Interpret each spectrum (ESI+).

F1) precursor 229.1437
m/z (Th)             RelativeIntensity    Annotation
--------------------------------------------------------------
211.133              100                  C12H19O3+ (H2O lost)
153.091              70                   C9H13O2+ (C3H8O2 lost)
169.123              42                   C10H17O2+ (C2H4O2 lost)
99.044               38                   C5H7O2+
95.050               19                   C6H7O+
109.066              14                   C7H9O+
149.058              12
212.137              11
211.095              11
135.081              11                   C9H11O+ (C3H10O3 lost)
170.126              9
151.110              9
229.143              9                    precursor
193.121              8
195.102              7                    C11H15O3+ (CH6O lost)
175.115              7
171.103              5                    C9H15O3+ (C3H6O lost)
167.108              5                    C10H15O2+ (C2H6O2 lost)
Result: Ion formula C12H21O4+; adduct and structure open. RT 2.4 min.

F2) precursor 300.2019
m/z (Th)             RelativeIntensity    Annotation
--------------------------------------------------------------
283.175              100                  C12H27O7+ (NH3 lost)
133.086              18                   C6H13O3+
284.178              14
300.201              8                    precursor
89.059               7                    C4H9O2+
177.112              6
Result: [M+NH4]+ of C12H26O7: Hexaethylene glycol, OCCOCCOCCOCCOCCOCCO. RT 2.0 min.
Chance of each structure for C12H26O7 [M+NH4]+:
  Hexaethylene glycol, OCCOCCOCCOCCOCCOCCO, p=0.96
  other, p=0.04

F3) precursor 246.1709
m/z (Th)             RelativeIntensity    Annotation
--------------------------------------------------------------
211.133              100                  C12H19O3+ (H2O + NH3 lost)
229.144              54                   C12H21O4+ (NH3 lost)
153.092              31                   C9H13O2+ (C3H11NO2 lost)
169.123              22                   C10H17O2+ (C2H7NO2 lost)
99.044               19                   C5H7O2+
95.050               15                   C6H7O+
212.135              10
230.147              8
151.110              8
109.065              8                    C7H9O+
193.121              6
167.106              5
209.119              5
209.151              5
135.080              4                    C9H11O+
133.102              4                    C10H13+
Result: Ion C12H24NO4+, likely [M+NH4]+ of C12H20O4; structure open. RT 2.4 min.

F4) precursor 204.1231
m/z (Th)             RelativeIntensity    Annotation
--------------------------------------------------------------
187.098              100                  C9H15O4+ (NH3 lost)
123.081              35                   C8H11O+ (CH7NO3 lost)
169.085              34                   C9H13O3+ (H2O + NH3 lost)
151.076              27                   C9H11O2+ (2 H2O + NH3 lost)
141.090              10
95.088               6
204.119              5
188.098              4
Result: Ion C9H18NO4+, likely [M+NH4]+ of C9H14O4; structure open. RT 2.3 min.
Chance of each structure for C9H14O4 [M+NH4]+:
  5-(2-Methylpropyl)tetrahydro-2-oxo-3-furancarboxylic acid, CC(C)CC1CC(C(=O)O)C(=O)O1, p=0.12
  5-Butyltetrahydro-2-oxo-3-furancarboxylic acid, CCCCC1CC(C(=O)O)C(=O)O1, p=0.05
  3-(Carboxymethyl)-2,2-dimethylcyclobutanecarboxylic acid, CC1(C)C(CC(=O)O)CC1C(=O)O, p=0.03
  4-butyl-5-oxooxolane-2-carboxylic acid, CCCCC1CC(C(=O)O)OC1=O, p=0.03
  other, p=0.77

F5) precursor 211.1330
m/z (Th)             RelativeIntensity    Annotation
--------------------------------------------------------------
211.132              100                  precursor
153.092              68                   C9H13O2+ (C3H6O lost)
99.044               48                   C5H7O2+
169.122              46                   C10H17O2+ (C2H2O lost)
151.112              23                   C10H15O+ (C2H4O2 lost)
193.124              20
149.060              19                   C9H9O2+ (C3H10O lost)
109.065              17                   C7H9O+
95.049               14                   C6H7O+
135.082              11                   C9H11O+ (C3H8O2 lost)
133.106              7
125.063              5
195.102              5                    C11H15O3+ (CH4 lost)
123.081              4                    C8H11O+ (C4H8O2 lost)
105.034              4                    C7H5O+
134.104              4
153.053              4
154.091              4
Result: Ion formula C12H19O3+; adduct and structure open. RT 2.4 min.

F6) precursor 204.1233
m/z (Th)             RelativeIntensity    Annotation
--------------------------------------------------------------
187.097              100                  C9H15O4+ (NH3 lost)
123.081              25                   C8H11O+ (CH7NO3 lost)
169.087              21                   C9H13O3+ (H2O + NH3 lost)
204.123              14                   precursor
141.092              10                   C8H13O2+ (CH5NO2 lost)
151.079              10
188.102              9
95.085               7                    C7H11+
Result: Ion C9H18NO4+, likely [M+NH4]+ of C9H14O4; structure open. RT 2.5 min.
Chance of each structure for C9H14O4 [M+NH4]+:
  5-(2-Methylpropyl)tetrahydro-2-oxo-3-furancarboxylic acid, CC(C)CC1CC(C(=O)O)C(=O)O1, p=0.12
  5-Butyltetrahydro-2-oxo-3-furancarboxylic acid, CCCCC1CC(C(=O)O)C(=O)O1, p=0.05
  3-(Carboxymethyl)-2,2-dimethylcyclobutanecarboxylic acid, CC1(C)C(CC(=O)O)CC1C(=O)O, p=0.03
  4-butyl-5-oxooxolane-2-carboxylic acid, CCCCC1CC(C(=O)O)OC1=O, p=0.03
  other, p=0.77

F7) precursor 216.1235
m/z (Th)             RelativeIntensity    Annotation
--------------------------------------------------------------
199.096              100                  C10H15O4+ (NH3 lost)
181.086              70                   C10H13O3+ (H2O + NH3 lost)
139.077              22                   C8H11O2+ (C2H7NO2 lost)
216.127              19
183.100              17
200.100              15
197.118              13
97.065               13                   C6H9O+
181.119              11
199.133              11
200.135              10
119.084              10
163.073              10
155.105              9
157.087              9                    C8H13O3+ (C2H5NO lost)
81.073               9
121.066              9                    C8H9O+ (C2H9NO3 lost)
110.029              8
Result: Ion formula C10H18NO4+; adduct and structure open. RT 2.2 min.

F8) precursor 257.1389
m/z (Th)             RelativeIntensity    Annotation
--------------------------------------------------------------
137.060              100                  C8H9O2+
165.092              71                   C10H13O2+ (C3H8O3 lost)
183.103              58                   C10H15O3+ (C3H6O2 lost)
133.065              52                   C9H9O+
257.137              43                   precursor
239.127              24                   C13H19O4+ (H2O lost)
157.096              17
99.044               16                   C5H7O2+
105.068              15
166.089              14
163.074              14
221.119              14                   C13H17O3+ (2 H2O lost)
111.080              13                   C7H11O+
184.103              13
134.070              12
177.093              12                   C11H13O2+ (C2H8O3 lost)
123.117              12                   C9H15+
137.084              9
Result: Ion C13H21O5+, likely [M+H]+ of C13H20O5; structure open. RT 2.4 min.
Chance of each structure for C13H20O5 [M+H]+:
  2-[4-(3-Hydroxypropyl)-2-methoxyphenoxy]-1,3-propanediol, COc1cc(CCCO)ccc1OC(CO)CO, p=0.17
  other, p=0.83

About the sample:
Species named by the depositors: Homo sapiens
Mass spectrometer: maXis
Preparation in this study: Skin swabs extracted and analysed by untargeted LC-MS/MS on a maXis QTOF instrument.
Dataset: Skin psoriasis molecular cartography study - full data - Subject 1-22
Tags: Skin, Psoriasis
